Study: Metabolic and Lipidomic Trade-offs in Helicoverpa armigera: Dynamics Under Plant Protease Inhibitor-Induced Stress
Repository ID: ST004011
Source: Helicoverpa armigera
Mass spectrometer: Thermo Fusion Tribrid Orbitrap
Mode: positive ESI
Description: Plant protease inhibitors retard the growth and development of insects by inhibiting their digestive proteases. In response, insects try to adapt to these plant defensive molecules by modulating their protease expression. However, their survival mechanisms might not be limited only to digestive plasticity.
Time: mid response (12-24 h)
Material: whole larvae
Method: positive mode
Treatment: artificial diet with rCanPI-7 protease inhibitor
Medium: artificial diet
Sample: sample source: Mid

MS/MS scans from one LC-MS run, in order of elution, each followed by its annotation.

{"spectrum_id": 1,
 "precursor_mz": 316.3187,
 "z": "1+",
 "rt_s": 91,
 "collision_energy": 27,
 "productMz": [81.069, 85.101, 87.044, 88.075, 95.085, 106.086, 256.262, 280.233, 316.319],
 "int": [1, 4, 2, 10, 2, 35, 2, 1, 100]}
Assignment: The ion is C19H42NO2+. (p = 1.00).
Peak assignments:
316.319: C19H42NO2+ precursor
256.262: C16H34NO+ (loss of C3H8O)
95.085: C7H11+
87.044: C4H7O2+
85.101: C6H13+

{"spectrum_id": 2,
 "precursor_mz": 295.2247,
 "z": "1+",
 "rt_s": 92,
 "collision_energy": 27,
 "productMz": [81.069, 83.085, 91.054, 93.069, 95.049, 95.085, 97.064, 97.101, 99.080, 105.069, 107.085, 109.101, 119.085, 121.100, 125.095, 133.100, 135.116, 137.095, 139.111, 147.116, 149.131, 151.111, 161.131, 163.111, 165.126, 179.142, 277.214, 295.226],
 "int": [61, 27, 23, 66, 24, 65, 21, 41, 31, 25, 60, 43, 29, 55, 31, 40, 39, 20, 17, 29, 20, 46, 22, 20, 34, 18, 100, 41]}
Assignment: Tentative composition C18H31O3+. (p = 0.80).
Peak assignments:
295.226: C18H31O3+ precursor
277.214: C18H29O2+ (loss of H2O)
179.142: C12H19O+
165.126: C11H17O+
163.111: C11H15O+
161.131: C12H17+
151.111: C10H15O+
149.131: C11H17+
147.116: C11H15+
139.111: C9H15O+
137.095: C9H13O+
135.116: C10H15+
133.100: C10H13+
125.095: C8H13O+
121.100: C9H13+
119.085: C9H11+
109.101: C8H13+
107.085: C8H11+
105.069: C8H9+
99.080: C6H11O+
97.101: C7H13+
97.064: C6H9O+
95.085: C7H11+
95.049: C6H7O+
93.069: C7H9+
91.054: C7H7+
83.085: C6H11+
81.069: C6H9+

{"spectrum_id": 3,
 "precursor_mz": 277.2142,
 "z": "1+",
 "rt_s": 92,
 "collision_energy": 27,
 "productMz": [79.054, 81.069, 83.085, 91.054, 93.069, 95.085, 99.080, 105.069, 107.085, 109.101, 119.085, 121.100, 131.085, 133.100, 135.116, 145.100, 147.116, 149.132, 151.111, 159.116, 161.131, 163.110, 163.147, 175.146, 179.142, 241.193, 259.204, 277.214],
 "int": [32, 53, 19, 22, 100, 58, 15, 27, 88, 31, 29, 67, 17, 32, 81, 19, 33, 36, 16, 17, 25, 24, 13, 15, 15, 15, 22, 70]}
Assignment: The ion is C18H29O2+. (p = 1.00).
Peak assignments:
277.214: C18H29O2+ precursor
259.204: C18H27O+ (loss of H2O)
241.193: C18H25+ (loss of 2 H2O)
179.142: C12H19O+ (loss of C6H10O)
175.146: C13H19+
163.147: C12H19+
163.110: C11H15O+
161.131: C12H17+
159.116: C12H15+
151.111: C10H15O+
149.132: C11H17+
147.116: C11H15+
145.100: C11H13+
135.116: C10H15+
133.100: C10H13+
131.085: C10H11+
121.100: C9H13+
119.085: C9H11+
109.101: C8H13+
107.085: C8H11+
105.069: C8H9+
99.080: C6H11O+
95.085: C7H11+
93.069: C7H9+
91.054: C7H7+
83.085: C6H11+
81.069: C6H9+
79.054: C6H7+

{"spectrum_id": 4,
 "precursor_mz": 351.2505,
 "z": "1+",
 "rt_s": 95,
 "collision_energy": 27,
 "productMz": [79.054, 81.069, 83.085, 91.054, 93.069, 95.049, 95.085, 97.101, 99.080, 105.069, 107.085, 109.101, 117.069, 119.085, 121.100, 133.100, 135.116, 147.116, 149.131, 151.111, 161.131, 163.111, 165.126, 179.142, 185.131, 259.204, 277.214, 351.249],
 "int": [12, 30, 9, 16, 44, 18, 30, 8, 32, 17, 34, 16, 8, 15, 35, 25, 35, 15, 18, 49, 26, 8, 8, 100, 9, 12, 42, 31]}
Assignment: The ion is C21H35O4+. (p = 1.00).
Peak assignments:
351.249: C21H35O4+ precursor
277.214: C18H29O2+ (loss of C3H6O2)
259.204: C18H27O+ (loss of C3H8O3)
185.131: C14H17+
179.142: C12H19O+
165.126: C11H17O+
163.111: C11H15O+
161.131: C12H17+
151.111: C10H15O+
149.131: C11H17+
147.116: C11H15+
135.116: C10H15+
133.100: C10H13+
121.100: C9H13+
119.085: C9H11+
117.069: C9H9+
109.101: C8H13+
107.085: C8H11+
105.069: C8H9+
99.080: C6H11O+
97.101: C7H13+
95.085: C7H11+
95.049: C6H7O+
93.069: C7H9+
91.054: C7H7+
83.085: C6H11+
81.069: C6H9+
79.054: C6H7+

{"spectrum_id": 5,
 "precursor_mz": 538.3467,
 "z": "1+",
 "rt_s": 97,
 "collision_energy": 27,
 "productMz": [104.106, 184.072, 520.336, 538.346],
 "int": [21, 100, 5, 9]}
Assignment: C26H53NO8P+; most likely C26H52NO8P as [M+H]+. No structure assigned. Class: Glycerophospholipids. (p = 0.98).
Peak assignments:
538.346: C26H53NO8P+ precursor
520.336: C26H51NO7P+ (loss of H2O)
184.072: C5H15NO4P+
104.106: C5H14NO+

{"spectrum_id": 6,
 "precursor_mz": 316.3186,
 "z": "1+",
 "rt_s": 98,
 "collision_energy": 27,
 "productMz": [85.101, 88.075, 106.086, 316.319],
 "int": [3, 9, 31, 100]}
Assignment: The ion is C19H42NO2+. (p = 1.00).
Peak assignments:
316.319: C19H42NO2+ precursor
85.101: C6H13+

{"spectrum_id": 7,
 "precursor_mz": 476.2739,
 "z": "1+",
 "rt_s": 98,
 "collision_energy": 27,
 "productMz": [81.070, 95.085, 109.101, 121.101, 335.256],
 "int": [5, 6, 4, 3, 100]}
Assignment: The ion is C23H43NO7P+. Class: Glycerophospholipids. (p = 0.97).
Peak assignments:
335.256: C21H35O3+
109.101: C8H13+
95.085: C7H11+
81.070: C6H9+

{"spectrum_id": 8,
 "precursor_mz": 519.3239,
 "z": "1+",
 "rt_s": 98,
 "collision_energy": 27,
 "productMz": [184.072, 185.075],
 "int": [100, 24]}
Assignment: No confident match or formula.

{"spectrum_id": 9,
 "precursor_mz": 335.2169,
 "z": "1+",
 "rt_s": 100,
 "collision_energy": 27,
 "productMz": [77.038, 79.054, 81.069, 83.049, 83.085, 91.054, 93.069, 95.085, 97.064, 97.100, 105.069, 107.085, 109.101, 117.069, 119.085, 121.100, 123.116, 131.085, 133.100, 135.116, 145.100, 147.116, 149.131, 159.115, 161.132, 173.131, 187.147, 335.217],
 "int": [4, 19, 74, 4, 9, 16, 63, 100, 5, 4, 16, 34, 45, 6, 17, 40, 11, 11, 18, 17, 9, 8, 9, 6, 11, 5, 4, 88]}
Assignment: C18H32NaO4+; most likely C18H32O4 as [M+Na]+. No structure assigned. (p = 0.92).
Peak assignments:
335.217: C18H32NaO4+ precursor
173.131: C13H17+
161.132: C12H17+
159.115: C12H15+
149.131: C11H17+
147.116: C11H15+
145.100: C11H13+
135.116: C10H15+
133.100: C10H13+
131.085: C10H11+
123.116: C9H15+
121.100: C9H13+
119.085: C9H11+
117.069: C9H9+
109.101: C8H13+
107.085: C8H11+
105.069: C8H9+
97.100: C7H13+
97.064: C6H9O+
95.085: C7H11+
93.069: C7H9+
91.054: C7H7+
83.085: C6H11+
83.049: C5H7O+
81.069: C6H9+
79.054: C6H7+

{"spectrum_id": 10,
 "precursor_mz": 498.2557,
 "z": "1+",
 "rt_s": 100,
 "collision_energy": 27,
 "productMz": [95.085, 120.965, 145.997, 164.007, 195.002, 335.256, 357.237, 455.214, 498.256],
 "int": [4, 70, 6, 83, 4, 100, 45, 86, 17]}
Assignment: C23H42NNaO7P+; most likely C23H42NO7P as [M+Na]+. No structure assigned. Class: Glycerophospholipids. (p = 0.99).
Peak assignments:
498.256: C23H42NNaO7P+ precursor
455.214: C21H37NaO7P+ (loss of C2H5N)
357.237: C21H34NaO3+
195.002: C3H9NaO6P+
164.007: C2H8NNaO4P+
145.997: C2H6NNaO3P+

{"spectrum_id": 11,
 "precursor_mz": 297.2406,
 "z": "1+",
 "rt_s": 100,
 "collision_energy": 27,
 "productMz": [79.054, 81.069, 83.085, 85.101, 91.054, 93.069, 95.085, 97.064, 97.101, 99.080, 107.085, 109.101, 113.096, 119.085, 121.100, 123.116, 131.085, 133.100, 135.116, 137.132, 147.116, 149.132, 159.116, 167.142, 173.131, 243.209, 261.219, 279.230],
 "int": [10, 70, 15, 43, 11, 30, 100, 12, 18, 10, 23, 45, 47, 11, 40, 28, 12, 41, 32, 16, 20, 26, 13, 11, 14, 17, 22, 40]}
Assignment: The ion is C18H33O3+. (p = 1.00).
Peak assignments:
279.230: C18H31O2+ (loss of H2O)
261.219: C18H29O+ (loss of 2 H2O)
243.209: C18H27+ (loss of 3 H2O)
167.142: C11H19O+
159.116: C12H15+
149.132: C11H17+
147.116: C11H15+
137.132: C10H17+
135.116: C10H15+
133.100: C10H13+
131.085: C10H11+
123.116: C9H15+
121.100: C9H13+
119.085: C9H11+
113.096: C7H13O+
109.101: C8H13+
107.085: C8H11+
99.080: C6H11O+
97.101: C7H13+
97.064: C6H9O+
95.085: C7H11+
93.069: C7H9+
91.054: C7H7+
85.101: C6H13+
83.085: C6H11+
81.069: C6H9+
79.054: C6H7+

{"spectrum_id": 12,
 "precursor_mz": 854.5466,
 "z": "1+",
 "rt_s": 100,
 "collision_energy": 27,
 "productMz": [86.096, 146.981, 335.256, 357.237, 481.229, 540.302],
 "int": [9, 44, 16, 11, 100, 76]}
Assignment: Not annotated.

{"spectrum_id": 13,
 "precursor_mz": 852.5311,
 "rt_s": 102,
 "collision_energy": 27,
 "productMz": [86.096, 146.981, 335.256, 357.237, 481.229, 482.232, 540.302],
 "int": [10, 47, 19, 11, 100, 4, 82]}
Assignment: Unknown.

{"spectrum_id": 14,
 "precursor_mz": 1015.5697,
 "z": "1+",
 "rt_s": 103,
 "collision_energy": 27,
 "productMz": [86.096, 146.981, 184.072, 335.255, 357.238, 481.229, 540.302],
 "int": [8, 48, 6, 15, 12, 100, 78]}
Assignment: Unknown.

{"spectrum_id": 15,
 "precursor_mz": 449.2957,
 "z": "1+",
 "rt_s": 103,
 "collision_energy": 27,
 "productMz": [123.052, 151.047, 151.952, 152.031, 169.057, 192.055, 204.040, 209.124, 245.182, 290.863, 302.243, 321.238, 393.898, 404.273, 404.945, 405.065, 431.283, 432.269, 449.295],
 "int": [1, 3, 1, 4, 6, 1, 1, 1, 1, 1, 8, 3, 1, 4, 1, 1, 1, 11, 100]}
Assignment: C23H42N2NaO5+; most likely C23H42N2O5 as [M+Na]+. No structure assigned. Class: Carboxylic acids and derivatives. (p = 0.91).
Peak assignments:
449.295: C23H42N2NaO5+ precursor
432.269: C23H39NNaO5+ (loss of NH3)
431.283: C23H40N2NaO4+ (loss of H2O)
404.273: C22H39NNaO4+ (loss of CH3NO)
302.243: C18H33NNaO+
209.124: C9H18N2NaO2+
169.057: C5H10N2NaO3+
152.031: C5H7NNaO3+
151.047: C5H8N2NaO2+
123.052: C4H8N2NaO+
Possible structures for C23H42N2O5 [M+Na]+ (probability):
CCCCCCCCCC(=O)CCCCCCCC(=O)NC(CCC(N)=O)C(=O)O (in silico) 0.04
CCCCCCCC(=O)CCCCCCCCCC(=O)NC(CCC(N)=O)C(=O)O (in silico) 0.03
CCCCCCCCC(=O)CCCCCCCCC(=O)NC(CCC(N)=O)C(=O)O (in silico) 0.03
not listed 0.90

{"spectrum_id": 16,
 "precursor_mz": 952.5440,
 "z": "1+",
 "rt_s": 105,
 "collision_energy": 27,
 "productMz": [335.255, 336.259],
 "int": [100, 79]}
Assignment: Unassigned.

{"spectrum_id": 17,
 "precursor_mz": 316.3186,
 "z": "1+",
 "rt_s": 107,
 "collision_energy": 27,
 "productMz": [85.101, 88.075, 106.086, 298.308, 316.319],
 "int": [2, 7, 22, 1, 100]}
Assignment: The ion is C19H42NO2+. (p = 1.00).
Peak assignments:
316.319: C19H42NO2+ precursor
298.308: C19H40NO+ (loss of H2O)
85.101: C6H13+

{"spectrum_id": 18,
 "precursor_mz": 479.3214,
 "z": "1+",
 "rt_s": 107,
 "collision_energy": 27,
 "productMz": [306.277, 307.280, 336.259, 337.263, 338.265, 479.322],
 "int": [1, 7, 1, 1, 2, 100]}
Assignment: Unknown.

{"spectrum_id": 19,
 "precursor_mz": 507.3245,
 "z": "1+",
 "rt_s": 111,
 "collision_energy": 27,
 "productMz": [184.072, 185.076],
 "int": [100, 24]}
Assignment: Unknown.

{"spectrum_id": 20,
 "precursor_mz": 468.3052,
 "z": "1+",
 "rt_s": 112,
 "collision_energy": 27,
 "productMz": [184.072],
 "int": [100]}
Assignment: The ion is C22H47NO7P+. Class: Glycerophospholipids. (p = 1.00).
Peak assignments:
184.072: C5H15NO4P+

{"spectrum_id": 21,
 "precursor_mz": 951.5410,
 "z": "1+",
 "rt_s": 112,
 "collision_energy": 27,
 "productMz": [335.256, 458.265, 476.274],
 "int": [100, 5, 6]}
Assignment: No confident match or formula.

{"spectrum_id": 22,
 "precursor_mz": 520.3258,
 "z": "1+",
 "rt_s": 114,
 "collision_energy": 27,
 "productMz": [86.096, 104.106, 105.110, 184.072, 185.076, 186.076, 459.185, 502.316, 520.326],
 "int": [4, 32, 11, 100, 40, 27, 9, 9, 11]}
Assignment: Unassigned.
